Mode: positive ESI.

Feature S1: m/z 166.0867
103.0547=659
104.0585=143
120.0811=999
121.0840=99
Best structure, with high confidence: Phenylalanine, NC(Cc1ccccc1)C(=O)O (C9H11NO2, [M+H]+). Likely class: Carboxylic acids and derivatives. It comes off at 0.4 min.
Candidates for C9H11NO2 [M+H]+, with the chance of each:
  Phenylalanine, NC(Cc1ccccc1)C(=O)O (0.92)
  none of these (0.08)

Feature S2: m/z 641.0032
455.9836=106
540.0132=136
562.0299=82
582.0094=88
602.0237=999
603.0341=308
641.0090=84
Unassigned. It comes off at 1.2 min.

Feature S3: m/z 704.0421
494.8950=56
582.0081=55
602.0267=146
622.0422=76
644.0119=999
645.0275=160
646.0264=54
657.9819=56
C19H22ClF3N3O20+ fits the precursor and fragments; [M+H]+ of C19H21ClF3N3O20. Structure not assigned. It comes off at 3.1 min.

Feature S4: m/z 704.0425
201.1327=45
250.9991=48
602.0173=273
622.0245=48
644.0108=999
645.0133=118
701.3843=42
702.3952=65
Formula C19H21ClF3N3O20 ([M+H]+), rings plus double bonds: 9. No structure assigned. It comes off at 3.4 min.

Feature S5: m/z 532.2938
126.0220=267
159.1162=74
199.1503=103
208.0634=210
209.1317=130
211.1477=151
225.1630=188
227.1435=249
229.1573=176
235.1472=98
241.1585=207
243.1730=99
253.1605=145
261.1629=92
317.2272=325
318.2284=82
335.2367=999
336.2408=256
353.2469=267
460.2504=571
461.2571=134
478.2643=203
Assigned ions: 460.2504 C26H38NO4S+, 335.2367 C24H31O+, 317.2272 C24H29+. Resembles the [M+H]+ spectrum of a known compound (CC(CCC(=O)NCCS(=O)(=O)O)C1CCC2C3C(O)CC4CC(=O)CCC4(C)C3CC(O)C12C, m/z 514.2833); the precursor differs by +H2O. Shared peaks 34, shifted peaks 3. That gives C26H46NO8S+. Suggests water added: a hydrated form, or a less dehydrated ion of the same compound. The scaffold is a hypothesis. It comes off at 3.8 min.

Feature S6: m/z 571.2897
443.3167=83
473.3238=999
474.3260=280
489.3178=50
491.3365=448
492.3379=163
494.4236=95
Ion C27H48NaO9S+, likely [M+Na]+ of C27H48O9S; structure open. Likely class: Steroids and steroid derivatives. It comes off at 4.1 min.
Candidates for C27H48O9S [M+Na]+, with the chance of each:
  5beta-scymnol sulfate, CC(CCC(O)C(CO)COS(=O)(=O)O)C1CCC2C3C(O)CC4CC(O)CCC4(C)C3CC(O)C12C (0.30)
  none of these (0.70)

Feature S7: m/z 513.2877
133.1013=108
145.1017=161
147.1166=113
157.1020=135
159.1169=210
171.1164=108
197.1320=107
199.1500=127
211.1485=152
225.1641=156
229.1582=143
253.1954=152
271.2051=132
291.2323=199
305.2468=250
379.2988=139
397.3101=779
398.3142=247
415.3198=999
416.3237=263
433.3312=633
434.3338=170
Assigned ions: 433.3312 C27H45O4+, 415.3198 C27H43O3+, 305.2468 C20H33O2+, 291.2323 C19H31O2+, 159.1169 C12H15+, 145.1017 C11H13+. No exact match. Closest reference: CARP toxin, CC(CCCC(CO)COS(=O)(=O)O)C1CCC2C3C(O)CC4CC(O)CCC4(C)C3CC(O)C12C ([M+H-2H2O]+ 497.2931), shifted by +15.9949 (+O). 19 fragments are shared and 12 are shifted. That gives C27H45O7S+. The formula is firmer than the structure. It comes off at 4.2 min.

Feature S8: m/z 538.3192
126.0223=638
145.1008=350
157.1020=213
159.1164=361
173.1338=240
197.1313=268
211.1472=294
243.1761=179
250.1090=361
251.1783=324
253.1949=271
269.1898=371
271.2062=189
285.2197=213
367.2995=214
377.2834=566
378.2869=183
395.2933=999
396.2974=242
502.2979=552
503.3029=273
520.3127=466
Main product ions: 502.2979 C29H44NO4S+, 395.2933 C27H39O2+, 377.2834 C27H37O+, 269.1898 C19H25O+, 159.1164 C12H15+, 126.0223 C2H8NO3S+. Composition C29H48NO6S+; not identified further. Likely class: Steroids and steroid derivatives. It comes off at 4.3 min.

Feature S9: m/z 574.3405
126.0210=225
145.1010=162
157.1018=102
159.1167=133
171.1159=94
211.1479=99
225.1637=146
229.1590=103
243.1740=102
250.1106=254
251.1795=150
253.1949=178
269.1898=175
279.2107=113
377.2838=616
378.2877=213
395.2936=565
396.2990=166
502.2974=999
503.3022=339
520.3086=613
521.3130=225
Ion C29H52NO8S+, likely [M+H]+ of C29H51NO8S; structure open. Likely class: Steroids and steroid derivatives. It comes off at 4.3 min.

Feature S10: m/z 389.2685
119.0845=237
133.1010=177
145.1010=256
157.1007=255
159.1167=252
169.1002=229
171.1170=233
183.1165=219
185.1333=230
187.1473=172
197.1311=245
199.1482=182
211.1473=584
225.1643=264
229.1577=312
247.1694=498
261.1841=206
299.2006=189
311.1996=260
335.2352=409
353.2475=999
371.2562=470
Composition C24H37O4+; not identified further. Likely class: Steroids and steroid derivatives. It comes off at 4.3 min.

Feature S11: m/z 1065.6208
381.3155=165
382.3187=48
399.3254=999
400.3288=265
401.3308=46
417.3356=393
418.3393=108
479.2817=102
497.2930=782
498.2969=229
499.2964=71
Composition C54H97O16S2+; not identified further. Likely class: Steroids and steroid derivatives. It comes off at 4.6 min.
Candidates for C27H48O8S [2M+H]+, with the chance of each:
  5b-Cyprinol sulfate, CC(CCCC(CO)COS(=O)(=O)O)C1CCC2C3C(O)CC4CC(O)CCC4(C)C3CC(O)C12C (0.24)
  CC(CCCC(CO)COS(=O)(=O)O)C1CCC2C3C(O)CC4CC(O)CCC4(C)C3C(O)CC12C (0.07)
  CC(CCCC(C)(O)COS(=O)(=O)O)C1CCC2C3C(O)CC4CC(O)CCC4(C)C3CC(O)C12C (0.03)
  none of these (0.66)

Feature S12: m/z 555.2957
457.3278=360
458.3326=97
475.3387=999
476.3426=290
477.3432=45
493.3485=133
Assigned ions: 475.3387 C27H48NaO5+, 457.3278 C27H46NaO4+. Ion C27H48NaO8S+, likely [M+Na]+ of C27H48O8S; structure open. Likely class: Steroids and steroid derivatives. It comes off at 4.6 min.

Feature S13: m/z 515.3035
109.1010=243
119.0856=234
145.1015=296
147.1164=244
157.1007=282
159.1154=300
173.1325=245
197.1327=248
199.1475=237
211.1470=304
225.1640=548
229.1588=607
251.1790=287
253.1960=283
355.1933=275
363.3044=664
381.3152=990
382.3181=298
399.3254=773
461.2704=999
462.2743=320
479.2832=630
Composition C27H47O7S+; not identified further. Likely class: Steroids and steroid derivatives. It comes off at 4.7 min.

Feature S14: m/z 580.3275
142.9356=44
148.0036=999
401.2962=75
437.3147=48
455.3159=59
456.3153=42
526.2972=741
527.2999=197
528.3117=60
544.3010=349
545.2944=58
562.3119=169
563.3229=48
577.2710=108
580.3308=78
Ion C29H51NNaO7S+, likely [M+Na]+ of C29H51NO7S; structure open. Likely class: Steroids and steroid derivatives. It comes off at 4.8 min.
Candidates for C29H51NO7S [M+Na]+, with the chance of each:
  CC(CCCC(C)C1CCC2C3C(O)CC4CC(O)CCC4(C)C3CC(O)C12C)C(=O)NCCS(=O)(=O)O (0.30)
  none of these (0.70)

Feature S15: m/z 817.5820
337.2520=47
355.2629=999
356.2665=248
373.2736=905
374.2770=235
Main product ions: 373.2736 C24H37O3+, 355.2629 C24H35O2+, 337.2520 C24H33O+. Composition C48H81O10+; not identified further. Likely class: Steroids and steroid derivatives. It comes off at 4.9 min.
Candidates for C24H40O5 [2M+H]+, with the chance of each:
  cholic acid, CC(CCC(=O)O)C1CCC2C3C(O)CC4CC(O)CCC4(C)C3CC(O)C12C (0.30)
  none of these (0.70)

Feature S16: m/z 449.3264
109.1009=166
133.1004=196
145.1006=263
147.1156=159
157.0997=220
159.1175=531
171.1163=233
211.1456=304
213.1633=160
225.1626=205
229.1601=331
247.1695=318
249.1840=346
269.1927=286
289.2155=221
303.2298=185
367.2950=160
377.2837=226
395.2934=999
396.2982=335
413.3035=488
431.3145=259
Composition C27H45O5+; not identified further. Likely class: Steroids and steroid derivatives. It comes off at 5.0 min.
Candidates, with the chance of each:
  CC(=CCCC(C)C1CCC2C3C(O)CC4CC(O)CCC4(C)C3CC(O)C12C)C(=O)O as [M+H]+ (0.07)
  CC(CCCC(C)C1CCC2C3C(O)CC4CC(O)C(O)CC4(C)C3CC(O)C12C)C(=O)O as [M+H-H2O]+ (0.04)
  none of these (0.89)

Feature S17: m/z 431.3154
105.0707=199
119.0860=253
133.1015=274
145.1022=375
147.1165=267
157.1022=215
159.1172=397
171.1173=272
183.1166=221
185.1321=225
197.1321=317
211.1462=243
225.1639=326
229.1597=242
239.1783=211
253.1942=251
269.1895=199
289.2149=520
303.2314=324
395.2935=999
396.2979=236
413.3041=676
Fragments: 413.3041 C27H41O3+, 395.2935 C27H39O2+. Composition C27H43O4+; not identified further. Likely class: Steroids and steroid derivatives. It comes off at 5.0 min.

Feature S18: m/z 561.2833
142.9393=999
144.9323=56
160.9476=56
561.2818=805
No confident match or formula. It comes off at 5.2 min.

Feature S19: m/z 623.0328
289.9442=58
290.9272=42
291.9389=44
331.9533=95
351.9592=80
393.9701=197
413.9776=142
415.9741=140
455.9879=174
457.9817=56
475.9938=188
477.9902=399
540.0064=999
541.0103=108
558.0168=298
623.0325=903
Unassigned. It comes off at 9.1 min.

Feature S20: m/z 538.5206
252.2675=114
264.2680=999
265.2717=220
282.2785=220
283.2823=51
Head-group and chain ions give ceramide: Cer 18:1;O2/16:0, C34H67NO3, [M+H]+. It comes off at 9.3 min.

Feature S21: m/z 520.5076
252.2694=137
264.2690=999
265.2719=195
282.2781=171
Main product ions: 282.2781 C18H36NO+, 264.2690 C18H34N+, 252.2694 C17H34N+. ceramide; Cer 18:1;O2/16:0; C34H67NO3; [M+H-H2O]+. It comes off at 9.3 min.

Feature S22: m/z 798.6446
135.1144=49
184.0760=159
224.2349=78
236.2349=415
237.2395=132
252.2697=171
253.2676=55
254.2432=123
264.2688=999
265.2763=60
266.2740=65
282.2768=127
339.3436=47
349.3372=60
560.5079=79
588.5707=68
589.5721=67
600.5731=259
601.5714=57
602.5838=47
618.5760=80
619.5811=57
Ion C46H88NO9+, likely [M+H]+ of C46H87NO9; structure open. Likely class: Sphingolipids. It comes off at 9.3 min.

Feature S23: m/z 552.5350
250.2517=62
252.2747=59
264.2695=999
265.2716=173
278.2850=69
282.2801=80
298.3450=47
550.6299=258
Cer 18:1;O2/17:0, C35H69NO3, [M+H]+; ceramide by its class-specific fragments. Double-bond positions are not determined. It comes off at 9.6 min.

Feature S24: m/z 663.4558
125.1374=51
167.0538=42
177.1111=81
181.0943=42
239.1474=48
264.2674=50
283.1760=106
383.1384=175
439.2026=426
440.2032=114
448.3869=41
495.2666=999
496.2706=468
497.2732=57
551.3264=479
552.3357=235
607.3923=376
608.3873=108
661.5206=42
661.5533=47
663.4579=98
Main product ions: 551.3264 C34H48O4P+, 495.2666 C30H40O4P+, 439.2026 C26H32O4P+. Level 2: Tris(2,4-di-tert-butylphenyl)phosphate | C42H63O4P | [M+H]+ | CC(C)(C)c1ccc(OP(=O)(Oc2ccc(C(C)(C)C)cc2C(C)(C)C)Oc2ccc(C(C)(C)C)cc2C(C)(C)C)c(C(C)(C)C)c1. Belongs to Organic phosphoric acids and derivatives. It comes off at 9.7 min.

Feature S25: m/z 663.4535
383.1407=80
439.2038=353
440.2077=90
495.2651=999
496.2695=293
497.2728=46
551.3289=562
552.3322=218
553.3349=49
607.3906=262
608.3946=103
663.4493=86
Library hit: Tris(2,4-di-tert-butylphenyl)phosphate; C42H63O4P; [M+H]+; CC(C)(C)c1ccc(OP(=O)(Oc2ccc(C(C)(C)C)cc2C(C)(C)C)Oc2ccc(C(C)(C)C)cc2C(C)(C)C)c(C(C)(C)C)c1. Class: Organic acids and derivatives > Organic phosphoric acids and derivatives. It comes off at 9.7 min.

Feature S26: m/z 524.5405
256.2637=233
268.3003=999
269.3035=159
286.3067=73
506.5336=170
Ion C34H70NO2+, likely [M+H]+ of C34H69NO2; structure open. It comes off at 10.0 min.
Candidates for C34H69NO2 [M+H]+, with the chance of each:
  N-[(2S,3R)-3-hydroxyoctadecan-2-yl]hexadecanamide, CCCCCCCCCCCCCCCC(=O)NC(C)C(O)CCCCCCCCCCCCCCC (0.30)
  none of these (0.70)

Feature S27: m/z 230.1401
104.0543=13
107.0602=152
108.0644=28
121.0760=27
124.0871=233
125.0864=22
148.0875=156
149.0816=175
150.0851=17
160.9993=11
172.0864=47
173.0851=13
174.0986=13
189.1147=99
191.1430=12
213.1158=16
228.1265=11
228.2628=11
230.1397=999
Composition C12H16N5+; not identified further. Likely class: Diazines. It comes off at 12.3 min.

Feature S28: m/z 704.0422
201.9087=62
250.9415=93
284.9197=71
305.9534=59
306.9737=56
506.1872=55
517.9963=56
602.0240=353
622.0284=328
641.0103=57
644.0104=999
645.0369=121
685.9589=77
Fragment formulas: 644.0104 C18H18ClF3NO19+, 641.0103 C18H17ClF3N2O18+, 622.0284 C16H20ClF3NO19+, 602.0240 C19H15F3NO18+. Ion C19H22ClF3N3O20+; neutral C19H21ClF3N3O20, RDBE 9; structure open. It comes off at 12.7 min.

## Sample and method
Study organism: Chordata
Instrument: maXis
Method: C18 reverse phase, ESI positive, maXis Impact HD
Health: no disease reported
Animal group: birds
Extract: methanol (100%)
Material: feces (bile acid extract)
Study: TEST Bile Acids
